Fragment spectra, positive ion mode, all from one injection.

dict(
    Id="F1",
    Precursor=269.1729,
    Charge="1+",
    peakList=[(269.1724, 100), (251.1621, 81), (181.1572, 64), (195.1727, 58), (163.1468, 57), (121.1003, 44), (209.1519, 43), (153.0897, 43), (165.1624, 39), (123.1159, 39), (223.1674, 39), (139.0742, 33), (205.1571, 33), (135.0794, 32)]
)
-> The ion is C15H25O4+. Confidence 0.99. Retention 8.3 min.
Peaks:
- 121.1003 = C9H13+ (loss of C6H12O4)
- 123.1159 = C9H15+ (loss of C6H10O4)
- 135.0794 = C9H11O+ (loss of C6H14O3)
- 139.0742 = C8H11O2+ (loss of C7H14O2)
- 153.0897 = C9H13O2+ (loss of C6H12O2)
- 163.1468 = C12H19+ (loss of C3H6O4)
- 165.1624 = C12H21+ (loss of C3H4O4)
- 181.1572 = C12H21O+ (loss of C3H4O3)
- 195.1727 = C13H23O+ (loss of C2H2O3)
- 205.1571 = C14H21O+ (loss of CH2O2 + H2O)
- 209.1519 = C13H21O2+ (loss of C2H4O2)
- 223.1674 = C14H23O2+ (loss of CH2O2)
- 251.1621 = C15H23O3+ (loss of H2O)
- 269.1724 = precursor

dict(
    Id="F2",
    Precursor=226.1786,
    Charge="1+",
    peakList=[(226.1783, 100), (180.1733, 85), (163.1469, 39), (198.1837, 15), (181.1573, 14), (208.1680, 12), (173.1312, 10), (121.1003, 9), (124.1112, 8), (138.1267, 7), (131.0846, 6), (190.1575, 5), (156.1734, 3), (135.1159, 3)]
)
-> The ion is C13H24NO2+. Confidence 1.00. Retention 8.0 min.
Peaks:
- 121.1003 = C9H13+ (loss of C4H11NO2)
- 124.1112 = C8H14N+ (loss of C5H10O2)
- 131.0846 = C10H11+ (loss of C3H13NO2)
- 138.1267 = C9H16N+ (loss of C4H8O2)
- 156.1734 = C10H22N+ (loss of C3H2O2)
- 163.1469 = C12H19+ (loss of CH5NO2)
- 173.1312 = C13H17+ (loss of 2 H2O + NH3)
- 180.1733 = C12H22N+ (loss of CH2O2)
- 181.1573 = C12H21O+ (loss of CH3NO)
- 190.1575 = C13H20N+ (loss of 2 H2O)
- 198.1837 = C12H24NO+ (loss of CO)
- 208.1680 = C13H22NO+ (loss of H2O)
- 226.1783 = precursor

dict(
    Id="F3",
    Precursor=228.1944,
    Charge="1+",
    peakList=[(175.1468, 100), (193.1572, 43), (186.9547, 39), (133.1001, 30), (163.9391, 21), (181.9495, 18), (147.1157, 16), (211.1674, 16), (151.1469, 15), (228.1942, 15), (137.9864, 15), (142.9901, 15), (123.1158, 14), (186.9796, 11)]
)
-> The ion is C13H26NO2+. Confidence 0.99. Retention 8.2 min.
Peaks:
- 123.1158 = C9H15+ (loss of C4H11NO2)
- 133.1001 = C10H13+ (loss of C3H13NO2)
- 147.1157 = C11H15+ (loss of C2H11NO2)
- 151.1469 = C11H19+ (loss of C2H7NO2)
- 175.1468 = C13H19+ (loss of 2 H2O + NH3)
- 193.1572 = C13H21O+ (loss of H2O + NH3)
- 211.1674 = C13H23O2+ (loss of NH3)
- 228.1942 = precursor

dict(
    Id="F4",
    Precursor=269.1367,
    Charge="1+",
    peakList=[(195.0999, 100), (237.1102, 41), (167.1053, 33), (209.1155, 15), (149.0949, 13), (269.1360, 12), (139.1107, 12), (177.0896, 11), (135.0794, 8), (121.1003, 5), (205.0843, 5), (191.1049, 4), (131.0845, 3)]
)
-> The ion is C14H21O5+. Confidence 1.00. Retention 8.0 min.
Peaks:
- 121.1003 = C9H13+ (loss of C5H8O5)
- 135.0794 = C9H11O+ (loss of C5H10O4)
- 139.1107 = C9H15O+ (loss of C5H6O4)
- 149.0949 = C10H13O+ (loss of C4H8O4)
- 167.1053 = C10H15O2+ (loss of C4H6O3)
- 177.0896 = C11H13O2+ (loss of C3H8O3)
- 195.0999 = C11H15O3+ (loss of C3H6O2)
- 205.0843 = C12H13O3+ (loss of C2H8O2)
- 209.1155 = C12H17O3+ (loss of C2H4O2)
- 237.1102 = C13H17O4+ (loss of CH4O)
- 269.1360 = precursor

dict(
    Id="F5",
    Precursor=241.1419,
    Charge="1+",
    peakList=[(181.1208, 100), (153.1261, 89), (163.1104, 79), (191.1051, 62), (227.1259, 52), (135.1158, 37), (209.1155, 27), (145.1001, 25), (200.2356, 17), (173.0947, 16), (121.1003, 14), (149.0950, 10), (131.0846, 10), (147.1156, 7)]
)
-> The ion is C13H21O4+. Confidence 1.00. Retention 8.0 min.
Peaks:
- 121.1003 = C9H13+ (loss of C4H8O4)
- 131.0846 = C10H11+ (loss of C3H10O4)
- 135.1158 = C10H15+ (loss of C3H6O4)
- 145.1001 = C11H13+ (loss of C2H8O4)
- 147.1156 = C11H15+ (loss of C2H6O4)
- 149.0950 = C10H13O+ (loss of C3H8O3)
- 153.1261 = C10H17O+ (loss of C3H4O3)
- 163.1104 = C11H15O+ (loss of C2H6O3)
- 173.0947 = C12H13O+ (loss of CH8O3)
- 181.1208 = C11H17O2+ (loss of C2H4O2)
- 191.1051 = C12H15O2+ (loss of CH6O2)
- 209.1155 = C12H17O3+ (loss of CH4O)
- 227.1259 = C12H19O4+ (loss of CH2)

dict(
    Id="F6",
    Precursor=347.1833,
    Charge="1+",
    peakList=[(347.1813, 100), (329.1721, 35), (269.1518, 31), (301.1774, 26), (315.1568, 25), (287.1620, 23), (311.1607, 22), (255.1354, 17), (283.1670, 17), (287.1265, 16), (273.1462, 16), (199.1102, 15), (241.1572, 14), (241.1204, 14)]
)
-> The ion is C20H27O5+. Confidence 0.99. Retention 7.9 min.
Peaks:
- 199.1102 = C14H15O+ (loss of C6H12O4)
- 241.1204 = C16H17O2+ (loss of C4H10O3)
- 241.1572 = C17H21O+ (loss of C3H6O4)
- 255.1354 = C17H19O2+ (loss of C3H8O3)
- 269.1518 = C18H21O2+ (loss of C2H6O3)
- 273.1462 = C17H21O3+ (loss of C3H6O2)
- 283.1670 = C19H23O2+ (loss of CH2O2 + H2O)
- 287.1265 = C17H19O4+ (loss of C3H8O)
- 287.1620 = C18H23O3+ (loss of C2H4O2)
- 301.1774 = C19H25O3+ (loss of CH2O2)
- 315.1568 = C19H23O4+ (loss of CH4O)
- 329.1721 = C20H25O4+ (loss of H2O)
- 347.1813 = precursor

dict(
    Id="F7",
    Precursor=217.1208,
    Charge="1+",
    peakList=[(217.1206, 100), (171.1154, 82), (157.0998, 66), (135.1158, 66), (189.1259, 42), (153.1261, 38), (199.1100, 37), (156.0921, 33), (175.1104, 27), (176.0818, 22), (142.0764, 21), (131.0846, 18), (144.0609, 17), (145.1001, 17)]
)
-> The ion is C14H17O2+. Confidence 1.00. Retention 7.9 min.
Peaks:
- 131.0846 = C10H11+ (loss of C4H6O2)
- 135.1158 = C10H15+ (loss of C4H2O2)
- 142.0764 = C11H10+•
- 145.1001 = C11H13+ (loss of C3H4O2)
- 156.0921 = C12H12+•
- 157.0998 = C12H13+ (loss of C2H4O2)
- 171.1154 = C13H15+ (loss of CH2O2)
- 175.1104 = C12H15O+ (loss of C2H2O)
- 176.0818 = C11H12O2+•
- 189.1259 = C13H17O+ (loss of CO)
- 199.1100 = C14H15O+ (loss of H2O)
- 217.1206 = precursor

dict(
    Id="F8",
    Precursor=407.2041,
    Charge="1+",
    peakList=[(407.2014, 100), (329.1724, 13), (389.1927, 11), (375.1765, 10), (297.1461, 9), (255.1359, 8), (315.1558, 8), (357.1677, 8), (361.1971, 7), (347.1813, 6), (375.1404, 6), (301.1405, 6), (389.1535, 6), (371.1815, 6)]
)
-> Likely formula C22H30O7 ([M+H]+, ion C22H31O7+). Confidence 0.95. Retention 7.8 min.
Peaks:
- 255.1359 = C17H19O2+ (loss of C5H12O5)
- 297.1461 = C19H21O3+ (loss of C3H10O4)
- 301.1405 = C18H21O4+ (loss of C4H10O3)
- 315.1558 = C19H23O4+ (loss of C3H8O3)
- 329.1724 = C20H25O4+ (loss of C2H6O3)
- 357.1677 = C21H25O5+ (loss of CH6O2)
- 361.1971 = C21H29O5+ (loss of CH2O2)
- 371.1815 = C22H27O5+ (loss of 2 H2O)
- 375.1765 = C21H27O6+ (loss of CH4O)
- 389.1927 = C22H29O6+ (loss of H2O)
- 407.2014 = precursor

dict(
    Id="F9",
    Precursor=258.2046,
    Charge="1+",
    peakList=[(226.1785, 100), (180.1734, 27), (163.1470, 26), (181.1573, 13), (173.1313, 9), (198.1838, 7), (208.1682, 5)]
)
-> Likely formula C14H27NO3 ([M+H]+, ion C14H28NO3+). Confidence 0.98. Retention 7.9 min.
Candidates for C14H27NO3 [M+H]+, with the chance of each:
- COC(=O)CCCCCCCCCCCC(N)=O (in silico) 0.08
- 14-amino-14-oxotetradecanoic acid, NC(=O)CCCCCCCCCCCCC(=O)O (in silico) 0.03
- something else 0.89
Peaks:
- 163.1470 = C12H19+ (loss of C2H9NO3)
- 173.1313 = C13H17+ (loss of CH11NO3)
- 180.1734 = C12H22N+ (loss of C2H6O3)
- 181.1573 = C12H21O+ (loss of C2H7NO2)
- 198.1838 = C12H24NO+ (loss of C2H4O2)
- 208.1682 = C13H22NO+ (loss of CH6O2)
- 226.1785 = C13H24NO2+ (loss of CH4O)

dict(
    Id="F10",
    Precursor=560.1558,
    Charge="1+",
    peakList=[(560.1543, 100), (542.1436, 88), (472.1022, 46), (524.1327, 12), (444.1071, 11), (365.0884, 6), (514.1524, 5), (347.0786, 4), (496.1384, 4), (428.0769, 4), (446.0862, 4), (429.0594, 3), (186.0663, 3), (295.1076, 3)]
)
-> Unknown. Retention 8.3 min.

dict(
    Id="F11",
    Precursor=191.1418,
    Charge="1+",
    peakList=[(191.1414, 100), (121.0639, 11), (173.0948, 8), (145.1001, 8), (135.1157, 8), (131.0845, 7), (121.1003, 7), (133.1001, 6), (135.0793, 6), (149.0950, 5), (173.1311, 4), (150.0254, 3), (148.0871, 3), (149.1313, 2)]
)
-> The ion is C13H19O+. Confidence 1.00. Retention 8.1 min.
Peaks:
- 121.0639 = C8H9O+ (loss of C5H10)
- 121.1003 = C9H13+ (loss of C4H6O)
- 131.0845 = C10H11+ (loss of C3H8O)
- 133.1001 = C10H13+ (loss of C3H6O)
- 135.0793 = C9H11O+ (loss of C4H8)
- 135.1157 = C10H15+ (loss of C3H4O)
- 145.1001 = C11H13+ (loss of C2H6O)
- 148.0871 = C10H12O+•
- 149.0950 = C10H13O+ (loss of C3H6)
- 149.1313 = C11H17+ (loss of C2H2O)
- 173.1311 = C13H17+ (loss of H2O)
- 191.1414 = precursor

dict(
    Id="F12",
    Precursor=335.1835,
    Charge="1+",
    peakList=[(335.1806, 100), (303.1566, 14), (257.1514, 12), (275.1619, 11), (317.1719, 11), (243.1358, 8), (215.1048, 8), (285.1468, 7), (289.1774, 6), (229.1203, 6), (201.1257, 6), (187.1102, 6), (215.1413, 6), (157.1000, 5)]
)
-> Unassigned. Retention 8.3 min.

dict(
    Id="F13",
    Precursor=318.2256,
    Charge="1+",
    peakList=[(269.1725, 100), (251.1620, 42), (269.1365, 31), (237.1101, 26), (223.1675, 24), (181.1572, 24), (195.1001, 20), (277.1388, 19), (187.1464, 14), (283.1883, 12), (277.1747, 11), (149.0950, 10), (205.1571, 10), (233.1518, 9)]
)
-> Likely formula C16H28O5 ([M+NH4]+, ion C16H32NO5+). Confidence 0.93. Retention 8.0 min.
Peaks:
- 149.0950 = C10H13O+ (loss of C6H19NO4)
- 181.1572 = C12H21O+ (loss of C4H11NO4)
- 187.1464 = C14H19+ (loss of C2H13NO5)
- 205.1571 = C14H21O+ (loss of C2H11NO4)
- 223.1675 = C14H23O2+ (loss of C2H9NO3)
- 233.1518 = C15H21O2+ (loss of CH11NO3)
- 251.1620 = C15H23O3+ (loss of CH9NO2)
- 269.1725 = C15H25O4+ (loss of CH7NO)
- 283.1883 = C16H27O4+ (loss of H2O + NH3)

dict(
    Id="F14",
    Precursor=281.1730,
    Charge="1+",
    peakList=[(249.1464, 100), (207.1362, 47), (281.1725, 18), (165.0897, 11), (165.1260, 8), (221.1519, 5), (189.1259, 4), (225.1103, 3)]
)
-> Level 3: related to the [M+H]+ ion of Methyl jasmonate, CCC=CCC1C(=O)CCC1CC(=O)OC, with +C3H4O (+56.0262 Da). 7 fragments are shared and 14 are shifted. Formula C16H24O4, [M+H]+. The formula is firmer than the structure. Retention 8.5 min.
Peaks:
- 165.0897 = C10H13O2+ (loss of C6H12O2)
- 165.1260 = C11H17O+ (loss of C5H8O3)
- 189.1259 = C13H17O+ (loss of C3H8O3)
- 207.1362 = C13H19O2+ (loss of C3H6O2)
- 221.1519 = C14H21O2+ (loss of C2H4O2)
- 225.1103 = C12H17O4+ (loss of C4H8)
- 249.1464 = C15H21O3+ (loss of CH4O)
- 281.1725 = precursor

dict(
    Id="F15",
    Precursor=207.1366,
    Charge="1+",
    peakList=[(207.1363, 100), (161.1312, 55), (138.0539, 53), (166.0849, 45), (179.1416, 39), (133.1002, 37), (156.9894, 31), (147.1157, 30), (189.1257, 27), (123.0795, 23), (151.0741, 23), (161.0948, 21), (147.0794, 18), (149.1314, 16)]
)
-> The ion is C13H19O2+. Confidence 1.00. Retention 8.4 min.
Peaks:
- 123.0795 = C8H11O+ (loss of C5H8O)
- 133.1002 = C10H13+ (loss of C3H6O2)
- 147.0794 = C10H11O+ (loss of C3H8O)
- 147.1157 = C11H15+ (loss of C2H4O2)
- 149.1314 = C11H17+ (loss of C2H2O2)
- 151.0741 = C9H11O2+ (loss of C4H8)
- 161.0948 = C11H13O+ (loss of C2H6O)
- 161.1312 = C12H17+ (loss of CH2O2)
- 179.1416 = C12H19O+ (loss of CO)
- 189.1257 = C13H17O+ (loss of H2O)
- 207.1363 = precursor

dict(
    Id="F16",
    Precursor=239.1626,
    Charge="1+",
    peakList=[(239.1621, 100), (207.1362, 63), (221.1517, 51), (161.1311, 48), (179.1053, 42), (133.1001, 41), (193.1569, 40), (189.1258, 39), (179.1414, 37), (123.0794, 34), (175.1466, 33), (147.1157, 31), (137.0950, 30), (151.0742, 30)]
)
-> The ion is C14H23O3+. Confidence 1.00. Retention 7.9 min.
Peaks:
- 123.0794 = C8H11O+ (loss of C6H12O2)
- 133.1001 = C10H13+ (loss of C4H10O3)
- 137.0950 = C9H13O+ (loss of C5H10O2)
- 147.1157 = C11H15+ (loss of C3H8O3)
- 151.0742 = C9H11O2+ (loss of C5H12O)
- 161.1311 = C12H17+ (loss of C2H6O3)
- 175.1466 = C13H19+ (loss of CH2O2 + H2O)
- 179.1053 = C11H15O2+ (loss of C3H8O)
- 179.1414 = C12H19O+ (loss of C2H4O2)
- 189.1258 = C13H17O+ (loss of CH6O2)
- 193.1569 = C13H21O+ (loss of CH2O2)
- 207.1362 = C13H19O2+ (loss of CH4O)
- 221.1517 = C14H21O2+ (loss of H2O)
- 239.1621 = precursor

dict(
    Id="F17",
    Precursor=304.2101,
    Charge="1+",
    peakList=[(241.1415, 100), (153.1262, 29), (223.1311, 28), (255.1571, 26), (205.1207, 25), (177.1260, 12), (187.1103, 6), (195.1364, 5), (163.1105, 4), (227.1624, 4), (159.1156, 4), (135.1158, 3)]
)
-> Likely formula C15H26O5 ([M+NH4]+, ion C15H30NO5+). Confidence 0.98. Retention 8.4 min.
Peaks:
- 153.1262 = C10H17O+ (loss of C5H13NO4)
- 163.1105 = C11H15O+ (loss of C4H15NO4)
- 177.1260 = C12H17O+ (loss of C3H13NO4)
- 187.1103 = C13H15O+ (loss of C2H15NO4)
- 195.1364 = C12H19O2+ (loss of C3H11NO3)
- 205.1207 = C13H17O2+ (loss of C2H13NO3)
- 223.1311 = C13H19O3+ (loss of C2H11NO2)
- 227.1624 = C13H23O3+ (loss of C2H7NO2)
- 241.1415 = C13H21O4+ (loss of C2H9NO)
- 255.1571 = C14H23O4+ (loss of CH7NO)

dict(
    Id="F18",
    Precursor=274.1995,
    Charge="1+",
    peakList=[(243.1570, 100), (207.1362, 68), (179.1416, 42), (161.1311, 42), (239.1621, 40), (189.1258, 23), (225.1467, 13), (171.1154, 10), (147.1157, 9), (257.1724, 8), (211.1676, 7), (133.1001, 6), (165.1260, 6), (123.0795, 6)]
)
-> The ion is C14H28NO4+. Confidence 1.00. Retention 8.5 min.
Peaks:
- 123.0795 = C8H11O+ (loss of C6H17NO3)
- 133.1001 = C10H13+ (loss of C4H15NO4)
- 147.1157 = C11H15+ (loss of C3H13NO4)
- 161.1311 = C12H17+ (loss of C2H11NO4)
- 165.1260 = C11H17O+ (loss of C3H11NO3)
- 171.1154 = C13H15+ (loss of CH13NO4)
- 179.1416 = C12H19O+ (loss of C2H9NO3)
- 189.1258 = C13H17O+ (loss of CH11NO3)
- 207.1362 = C13H19O2+ (loss of CH9NO2)
- 211.1676 = C13H23O2+ (loss of CH5NO2)
- 225.1467 = C13H21O3+ (loss of CH7NO)
- 239.1621 = C14H23O3+ (loss of H2O + NH3)
- 243.1570 = C13H23O4+ (loss of CH5N)
- 257.1724 = C14H25O4+ (loss of NH3)

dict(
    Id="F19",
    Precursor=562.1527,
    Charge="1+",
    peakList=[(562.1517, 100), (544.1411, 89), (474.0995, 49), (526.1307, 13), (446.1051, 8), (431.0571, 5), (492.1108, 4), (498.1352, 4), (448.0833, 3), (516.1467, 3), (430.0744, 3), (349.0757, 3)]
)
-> Best formula C26H27NO13 as [M+H]+; not identified further. Retention 8.3 min.
Peaks:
- 431.0571 = C20H15O11+ (loss of C6H13NO2)
- 446.1051 = C21H20NO10+ (loss of C5H8O3)
- 474.0995 = C22H20NO11+ (loss of C4H8O2)
- 526.1307 = C26H24NO11+ (loss of 2 H2O)
- 544.1411 = C26H26NO12+ (loss of H2O)
- 562.1517 = precursor

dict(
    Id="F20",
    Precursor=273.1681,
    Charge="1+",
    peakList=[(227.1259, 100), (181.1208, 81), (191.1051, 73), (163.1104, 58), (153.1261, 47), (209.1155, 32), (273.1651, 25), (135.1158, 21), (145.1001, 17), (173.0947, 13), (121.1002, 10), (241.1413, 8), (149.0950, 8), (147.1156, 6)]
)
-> Likely formula C14H24O5 ([M+H]+, ion C14H25O5+). Confidence 0.96. Retention 8.0 min.
Peaks:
- 121.1002 = C9H13+ (loss of C5H12O5)
- 135.1158 = C10H15+ (loss of C4H10O5)
- 145.1001 = C11H13+ (loss of C3H12O5)
- 147.1156 = C11H15+ (loss of C3H10O5)
- 149.0950 = C10H13O+ (loss of C4H12O4)
- 153.1261 = C10H17O+ (loss of C4H8O4)
- 163.1104 = C11H15O+ (loss of C3H10O4)
- 173.0947 = C12H13O+ (loss of C2H12O4)
- 181.1208 = C11H17O2+ (loss of C3H8O3)
- 191.1051 = C12H15O2+ (loss of C2H10O3)
- 209.1155 = C12H17O3+ (loss of C2H8O2)
- 227.1259 = C12H19O4+ (loss of C2H6O)
- 241.1413 = C13H21O4+ (loss of CH4O)
- 273.1651 = precursor

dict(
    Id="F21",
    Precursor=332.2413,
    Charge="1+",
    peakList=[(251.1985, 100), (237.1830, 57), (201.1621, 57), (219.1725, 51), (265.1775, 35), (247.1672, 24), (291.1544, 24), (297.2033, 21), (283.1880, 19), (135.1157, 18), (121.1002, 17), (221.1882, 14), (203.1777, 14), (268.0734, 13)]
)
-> Likely formula C17H30O5 ([M+NH4]+, ion C17H34NO5+). Confidence 0.93. Retention 8.4 min.
Peaks:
- 121.1002 = C9H13+
- 135.1157 = C10H15+ (loss of C7H19NO5)
- 201.1621 = C15H21+ (loss of C2H13NO5)
- 203.1777 = C15H23+ (loss of C2H11NO5)
- 219.1725 = C15H23O+ (loss of C2H11NO4)
- 221.1882 = C15H25O+ (loss of C2H9NO4)
- 237.1830 = C15H25O2+ (loss of C2H9NO3)
- 247.1672 = C16H23O2+ (loss of CH11NO3)
- 251.1985 = C16H27O2+ (loss of CH7NO3)
- 265.1775 = C16H25O3+ (loss of CH9NO2)
- 283.1880 = C16H27O4+ (loss of CH7NO)
- 297.2033 = C17H29O4+ (loss of H2O + NH3)

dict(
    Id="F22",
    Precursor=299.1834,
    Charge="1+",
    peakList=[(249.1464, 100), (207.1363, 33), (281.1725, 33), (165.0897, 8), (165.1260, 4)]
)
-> The ion is C16H27O5+. Confidence 1.00. Retention 8.5 min.
Peaks:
- 165.0897 = C10H13O2+ (loss of C6H14O3)
- 207.1363 = C13H19O2+ (loss of C3H8O3)
- 249.1464 = C15H21O3+ (loss of CH6O2)
- 281.1725 = C16H25O4+ (loss of H2O)

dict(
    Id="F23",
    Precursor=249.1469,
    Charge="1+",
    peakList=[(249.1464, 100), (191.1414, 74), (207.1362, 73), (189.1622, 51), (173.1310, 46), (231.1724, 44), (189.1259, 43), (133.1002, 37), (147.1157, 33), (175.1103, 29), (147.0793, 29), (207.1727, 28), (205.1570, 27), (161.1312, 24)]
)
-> The ion is C15H21O3+. Confidence 1.00. Retention 8.5 min.
Peaks:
- 133.1002 = C10H13+ (loss of C5H8O3)
- 147.0793 = C10H11O+ (loss of C5H10O2)
- 147.1157 = C11H15+ (loss of C4H6O3)
- 161.1312 = C12H17+ (loss of C3H4O3)
- 173.1310 = C13H17+ (loss of C2H4O3)
- 175.1103 = C12H15O+ (loss of C3H6O2)
- 189.1259 = C13H17O+ (loss of C2H4O2)
- 191.1414 = C13H19O+ (loss of C2H2O2)
- 205.1570 = C14H21O+ (loss of CO2)
- 207.1362 = C13H19O2+ (loss of C2H2O)
- 249.1464 = precursor

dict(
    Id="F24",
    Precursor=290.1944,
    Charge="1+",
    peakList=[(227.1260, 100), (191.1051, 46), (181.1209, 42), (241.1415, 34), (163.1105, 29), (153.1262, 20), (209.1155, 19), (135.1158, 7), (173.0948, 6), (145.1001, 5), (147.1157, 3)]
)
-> Likely formula C14H24O5 ([M+NH4]+, ion C14H28NO5+). Confidence 0.99. Retention 8.0 min.
Peaks:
- 135.1158 = C10H15+ (loss of C4H13NO5)
- 145.1001 = C11H13+ (loss of C3H15NO5)
- 153.1262 = C10H17O+ (loss of C4H11NO4)
- 163.1105 = C11H15O+ (loss of C3H13NO4)
- 173.0948 = C12H13O+ (loss of C2H15NO4)
- 181.1209 = C11H17O2+ (loss of C3H11NO3)
- 191.1051 = C12H15O2+ (loss of C2H13NO3)
- 209.1155 = C12H17O3+ (loss of C2H11NO2)
- 227.1260 = C12H19O4+ (loss of C2H9NO)
- 241.1415 = C13H21O4+ (loss of CH7NO)

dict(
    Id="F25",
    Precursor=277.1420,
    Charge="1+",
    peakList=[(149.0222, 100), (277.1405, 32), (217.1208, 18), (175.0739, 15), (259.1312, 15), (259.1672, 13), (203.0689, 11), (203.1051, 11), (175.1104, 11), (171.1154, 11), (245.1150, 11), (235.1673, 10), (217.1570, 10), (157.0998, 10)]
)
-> The ion is C16H21O4+. Confidence 1.00. Retention 8.2 min.
Peaks:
- 149.0222 = C8H5O3+ (loss of C8H16O)
- 157.0998 = C12H13+ (loss of C4H8O4)
- 171.1154 = C13H15+ (loss of C3H6O4)
- 175.0739 = C11H11O2+ (loss of C5H10O2)
- 175.1104 = C12H15O+ (loss of C4H6O3)
- 203.0689 = C12H11O3+ (loss of C4H10O)
- 203.1051 = C13H15O2+ (loss of C3H6O2)
- 217.1208 = C14H17O2+ (loss of C2H4O2)
- 245.1150 = C15H17O3+ (loss of CH4O)
- 259.1312 = C16H19O3+ (loss of H2O)
- 277.1405 = precursor

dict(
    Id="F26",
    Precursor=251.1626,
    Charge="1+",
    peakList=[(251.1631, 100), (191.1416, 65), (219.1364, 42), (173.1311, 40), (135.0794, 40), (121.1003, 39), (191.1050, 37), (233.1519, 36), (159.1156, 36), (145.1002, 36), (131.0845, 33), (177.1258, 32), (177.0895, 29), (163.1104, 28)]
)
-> The ion is C15H23O3+. Confidence 1.00. Retention 8.3 min.
Peaks:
- 121.1003 = C9H13+ (loss of C6H10O3)
- 131.0845 = C10H11+ (loss of C5H12O3)
- 135.0794 = C9H11O+ (loss of C6H12O2)
- 145.1002 = C11H13+ (loss of C4H10O3)
- 159.1156 = C12H15+ (loss of C3H8O3)
- 163.1104 = C11H15O+ (loss of C4H8O2)
- 173.1311 = C13H17+ (loss of C2H6O3)
- 177.0895 = C11H13O2+ (loss of C4H10O)
- 177.1258 = C12H17O+ (loss of C3H6O2)
- 191.1050 = C12H15O2+ (loss of C3H8O)
- 191.1416 = C13H19O+ (loss of C2H4O2)
- 219.1364 = C14H19O2+ (loss of CH4O)
- 233.1519 = C15H21O2+ (loss of H2O)
- 251.1631 = precursor

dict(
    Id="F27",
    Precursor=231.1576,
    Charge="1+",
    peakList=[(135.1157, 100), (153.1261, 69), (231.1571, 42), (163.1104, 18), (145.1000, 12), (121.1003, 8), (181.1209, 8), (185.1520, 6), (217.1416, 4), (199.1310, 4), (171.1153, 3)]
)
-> Likely formula C12H22O4 ([M+H]+, ion C12H23O4+). Confidence 0.99. Retention 7.9 min.
Candidates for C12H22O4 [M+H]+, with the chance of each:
- 11-methoxy-11-oxoundecanoic acid, COC(=O)CCCCCCCCCC(=O)O 0.10
- Dodecanedioic acid, O=C(O)CCCCCCCCCCC(=O)O 0.10
- something else 0.80
Peaks:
- 121.1003 = C9H13+ (loss of C3H10O4)
- 135.1157 = C10H15+ (loss of C2H8O4)
- 145.1000 = C11H13+ (loss of CH10O4)
- 153.1261 = C10H17O+ (loss of C2H6O3)
- 163.1104 = C11H15O+ (loss of CH8O3)
- 181.1209 = C11H17O2+ (loss of CH6O2)
- 185.1520 = C11H21O2+ (loss of CH2O2)
- 199.1310 = C11H19O3+ (loss of CH4O)
- 217.1416 = C11H21O4+ (loss of CH2)
- 231.1571 = precursor

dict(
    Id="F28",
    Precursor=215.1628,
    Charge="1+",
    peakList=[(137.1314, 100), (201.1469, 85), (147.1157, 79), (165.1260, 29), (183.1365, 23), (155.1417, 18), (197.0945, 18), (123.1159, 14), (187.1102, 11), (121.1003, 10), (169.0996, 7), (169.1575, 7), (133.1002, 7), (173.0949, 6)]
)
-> Likely formula C12H22O3 ([M+H]+, ion C12H23O3+). Confidence 0.98. Retention 8.4 min.
Peaks:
- 121.1003 = C9H13+ (loss of C3H10O3)
- 123.1159 = C9H15+ (loss of C3H8O3)
- 133.1002 = C10H13+ (loss of C2H10O3)
- 137.1314 = C10H17+ (loss of C2H6O3)
- 147.1157 = C11H15+ (loss of CH8O3)
- 155.1417 = C10H19O+ (loss of C2H4O2)
- 165.1260 = C11H17O+ (loss of CH6O2)
- 169.1575 = C11H21O+ (loss of CH2O2)
- 183.1365 = C11H19O2+ (loss of CH4O)
- 201.1469 = C11H21O3+ (loss of CH2)

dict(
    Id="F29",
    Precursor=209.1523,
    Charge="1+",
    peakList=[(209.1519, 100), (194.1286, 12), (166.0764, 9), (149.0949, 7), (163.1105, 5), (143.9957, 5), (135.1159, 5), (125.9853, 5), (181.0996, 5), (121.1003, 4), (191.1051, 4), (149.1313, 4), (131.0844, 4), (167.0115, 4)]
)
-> The ion is C13H21O2+. Confidence 0.98. Retention 8.0 min.
Peaks:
- 121.1003 = C9H13+ (loss of C4H8O2)
- 131.0844 = C10H11+ (loss of C3H10O2)
- 135.1159 = C10H15+ (loss of C3H6O2)
- 149.0949 = C10H13O+ (loss of C3H8O)
- 149.1313 = C11H17+ (loss of C2H4O2)
- 163.1105 = C11H15O+ (loss of C2H6O)
- 194.1286 = C12H18O2+•
- 209.1519 = precursor

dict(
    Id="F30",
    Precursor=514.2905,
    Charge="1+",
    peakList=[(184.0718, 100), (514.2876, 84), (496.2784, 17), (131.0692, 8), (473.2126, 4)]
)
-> Formula C26H44NO7P ([M+H]+), rings plus double bonds: 6. No structure assigned. Retention 8.5 min.
Peaks:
- 131.0692 = C6H11O3+
- 184.0718 = C5H15NO4P+
- 496.2784 = C26H43NO6P+ (loss of H2O)
- 514.2876 = precursor

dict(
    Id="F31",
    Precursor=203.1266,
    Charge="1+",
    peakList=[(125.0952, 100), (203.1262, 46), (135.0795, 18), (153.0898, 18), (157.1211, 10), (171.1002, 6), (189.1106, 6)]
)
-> The ion is C10H19O4+. May be an in-source fragment. Confidence 1.00. Retention 8.2 min.
Peaks:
- 125.0952 = C8H13O+ (loss of C2H6O3)
- 135.0795 = C9H11O+ (loss of CH8O3)
- 153.0898 = C9H13O2+ (loss of CH6O2)
- 157.1211 = C9H17O2+ (loss of CH2O2)
- 171.1002 = C9H15O3+ (loss of CH4O)
- 189.1106 = C9H17O4+ (loss of CH2)
- 203.1262 = precursor

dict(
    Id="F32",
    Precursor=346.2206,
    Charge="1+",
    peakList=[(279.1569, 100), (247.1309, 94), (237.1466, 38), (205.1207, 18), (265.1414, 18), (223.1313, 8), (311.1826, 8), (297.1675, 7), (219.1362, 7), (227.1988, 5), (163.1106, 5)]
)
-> Likely formula C17H28O6 ([M+NH4]+, ion C17H32NO6+). Confidence 0.99. Retention 8.1 min.
Peaks:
- 163.1106 = C11H15O+ (loss of C6H17NO5)
- 219.1362 = C14H19O2+ (loss of C3H13NO4)
- 227.1988 = C14H27O2+ (loss of C3H5NO4)
- 237.1466 = C14H21O3+ (loss of C3H11NO3)
- 247.1309 = C15H19O3+ (loss of C2H13NO3)
- 265.1414 = C15H21O4+ (loss of C2H11NO2)
- 279.1569 = C16H23O4+ (loss of CH9NO2)
- 297.1675 = C16H25O5+ (loss of CH7NO)
- 311.1826 = C17H27O5+ (loss of H2O + NH3)

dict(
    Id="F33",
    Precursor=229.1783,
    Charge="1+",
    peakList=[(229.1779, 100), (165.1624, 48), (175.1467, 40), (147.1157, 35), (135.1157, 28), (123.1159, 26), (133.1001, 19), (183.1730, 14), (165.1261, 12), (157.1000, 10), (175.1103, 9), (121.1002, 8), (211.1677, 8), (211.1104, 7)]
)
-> Likely formula C13H24O3 ([M+H]+, ion C13H25O3+). Confidence 0.94. Retention 8.0 min.
Peaks:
- 121.1002 = C9H13+ (loss of C4H12O3)
- 123.1159 = C9H15+ (loss of C4H10O3)
- 133.1001 = C10H13+ (loss of C3H12O3)
- 135.1157 = C10H15+ (loss of C3H10O3)
- 147.1157 = C11H15+ (loss of C2H10O3)
- 165.1261 = C11H17O+ (loss of C2H8O2)
- 165.1624 = C12H21+ (loss of CH2O2 + H2O)
- 175.1467 = C13H19+ (loss of 3 H2O)
- 183.1730 = C12H23O+ (loss of CH2O2)
- 211.1677 = C13H23O2+ (loss of H2O)
- 229.1779 = precursor

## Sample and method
Listed for the study as a whole: Synechococcus, environmental samples
Instrument: Orbitrap Fusion
Study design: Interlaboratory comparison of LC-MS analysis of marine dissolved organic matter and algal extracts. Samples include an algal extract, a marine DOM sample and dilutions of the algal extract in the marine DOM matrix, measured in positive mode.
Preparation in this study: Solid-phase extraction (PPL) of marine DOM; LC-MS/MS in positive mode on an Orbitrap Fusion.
Method: positive mode MS2, Orbitrap Fusion
Material: marine DOM (PPL extract)
Data set: DOM Interlab-LCMS 2021 - lab20
